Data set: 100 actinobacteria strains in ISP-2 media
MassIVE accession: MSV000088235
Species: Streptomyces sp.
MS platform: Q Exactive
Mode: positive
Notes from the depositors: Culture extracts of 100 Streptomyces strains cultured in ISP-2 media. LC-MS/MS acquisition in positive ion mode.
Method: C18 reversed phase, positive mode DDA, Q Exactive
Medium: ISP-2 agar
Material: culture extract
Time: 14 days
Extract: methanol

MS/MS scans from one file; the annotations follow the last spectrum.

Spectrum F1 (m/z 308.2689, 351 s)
101.060:8, 112.087:299 C5H10N3+ (loss of C13H24O), 113.060:6, 113.090:9, 123.080:14, 169.086:6, 251.126:9, 267.120:19, 290.259:64 C18H32N3+ (loss of H2O), 291.262:10, 308.269:1000 C18H34N3O+ precursor
Spectrum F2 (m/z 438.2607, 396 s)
101.060:30, 111.080:24, 113.060:35, 123.080:30, 155.010:61 C3H8O5P+, 223.206:26, 266.247:42 C17H32NO+ (loss of C3H9O6P), 297.242:1000 C18H33O3+ (loss of C2H8NO4P), 298.246:119
Spectrum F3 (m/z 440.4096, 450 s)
102.091:18, 123.041:56, 123.080:27, 123.117:25 C9H15+, 137.057:24, 181.083:16, 197.078:13, 237.110:15, 251.125:18, 283.263:141 C18H35O2+ (loss of C9H19NO), 284.267:13, 300.289:124 C18H38NO2+ (loss of C9H16O), 311.147:13, 340.321:611 C21H42NO2+ (loss of C6H12O), 341.324:69, 384.347:24, 440.409:1000 C27H54NO3+ precursor
Spectrum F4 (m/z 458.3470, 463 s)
109.101:38, 113.060:36, 121.065:399 C8H9O+, 123.042:89, 123.080:49, 123.117:26, 130.086:31, 133.086:786, 134.089:25, 137.057:70, 137.096:22, 139.075:33, 147.080:69 C10H11O+, 162.091:21, 163.112:24, 165.091:684 C10H13O2+, 166.094:33, 177.112:146, 181.084:27, 183.062:27, 191.106:25, 197.078:25, 209.117:388 C12H17O3+, 210.120:24, 227.128:82 C12H19O4+, 247.205:176 C17H27O+, 255.120:43, 269.135:32, 271.154:68 C14H23O5+ (loss of C11H25NO), 291.232:288, 292.235:23, 315.180:1000 C16H27O6+ (loss of C9H21N), 316.183:90, 329.156:31, 335.257:22, 441.321:127 C25H45O6+ (loss of NH3)
Spectrum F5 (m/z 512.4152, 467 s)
123.041:21, 123.080:36, 130.086:33, 131.070:20, 133.086:1000 C6H13O3+, 134.089:45, 177.112:292 C8H17O4+, 221.138:46 C10H21O5+, 239.149:61 C10H23O6+, 283.175:68 C12H27O7+, 327.201:315 C14H31O8+ (loss of C12H27N), 328.203:25
Spectrum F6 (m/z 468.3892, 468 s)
123.041:20, 123.080:35, 130.086:32, 133.086:1000, 134.089:25, 177.112:315, 195.122:69 C8H19O5+, 239.149:79 C10H23O6+, 283.175:694 C12H27O7+ (loss of C12H27N), 284.178:38, 311.294:102, 328.321:82, 368.352:387 C23H46NO2+ (loss of CH8O5), 369.355:32
Spectrum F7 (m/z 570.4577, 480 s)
123.042:39, 123.080:26, 130.086:39, 131.070:21, 133.086:1000 C6H13O3+, 134.089:40, 177.112:318 C8H17O4+, 221.138:51 C10H21O5+, 239.149:27, 283.175:39, 327.201:49 C14H31O8+, 371.227:176 C16H35O9+ (loss of C13H29N), 372.230:25
Spectrum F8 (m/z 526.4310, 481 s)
123.041:23, 130.086:41, 131.070:20, 133.086:1000, 134.089:36, 177.112:274, 195.123:23, 221.138:45, 239.149:63 C10H23O6+, 283.175:63 C12H27O7+, 327.201:328 C14H31O8+ (loss of C13H29N), 328.204:23

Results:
F1 (308.2689): Likely formula C18H33N3O ([M+H]+, ion C18H34N3O+). Likely class: Fatty Acyls. Confidence 0.93.
F2 (438.2607): Level 3: LPE 15:1 | C20H40NO7P | [M+H]+.
F3 (440.4096): Likely formula C27H53NO3 ([M+H]+, ion C27H54NO3+). Likely class: Fatty Acyls.
Candidates for C27H53NO3 [M+H]+, with the chance of each: CCCCCCCCCCCCCCCC(=O)OCCN1C(C)(C)CC(O)CC1(C)C (in silico) 0.21; something else 0.79
F4 (458.3470): Likely formula C25H44O6 ([M+NH4]+, ion C25H48NO6+). Likely class: Benzene and substituted derivatives.
Candidates for C25H44O6 [M+NH4]+, with the chance of each: CCCCCCC(C)(C)c1ccc(OCCOCCOCCOCCOCCO)cc1 0.43; CCCCCCCCCc1ccc(OCCOCCOCCOCCOCCO)cc1 0.11; CCCCCC(C)(CC)c1ccc(OCCOCCOCCOCCOCCO)cc1 0.04; CCC(C)CCC(CC)c1ccc(OCCOCCOCCOCCOCCO)cc1 0.04; something else 0.38
F5 (512.4152): Likely formula C26H54O8 ([M+NH4]+, ion C26H58NO8+). Likely class: Organooxygen compounds.
Candidates for C26H54O8 [M+NH4]+, with the chance of each: Dodecylheptaglycol, CCCCCCCCCCCCOCCOCCOCCOCCOCCOCCOCCO 0.38; CCCCCCCCCCC(C)OCCOCCOCCOCCOCCOCCOCCO (in silico) 0.04; CCCCCCCC(CCCC)OCCOCCOCCOCCOCCOCCOCCO 0.04; something else 0.54
F6 (468.3892): Ion formula C24H54NO7+; adduct and structure open. Likely class: Organooxygen compounds.
F7 (570.4577): Likely formula C29H60O9 ([M+NH4]+, ion C29H64NO9+). Likely class: Organooxygen compounds. Confidence 0.92.
Candidates for C29H60O9 [M+NH4]+, with the chance of each: CCCCCCCCCCCC(C)OCCOCCOCCOCCOCCOCCOCCOCCO 0.27; CCCCCCCCCCCCCOCCOCCOCCOCCOCCOCCOCCOCCO 0.18; something else 0.55
F8 (526.4310): Likely formula C27H56O8 ([M+NH4]+, ion C27H60NO8+). Likely class: Organooxygen compounds. Confidence 0.98.
Candidates for C27H56O8 [M+NH4]+, with the chance of each: CCCCCCCCCCCCCOCCOCCOCCOCCOCCOCCOCCO 0.17; CCCCCCCCCCCC(C)OCCOCCOCCOCCOCCOCCOCCO (in silico) 0.09; something else 0.74
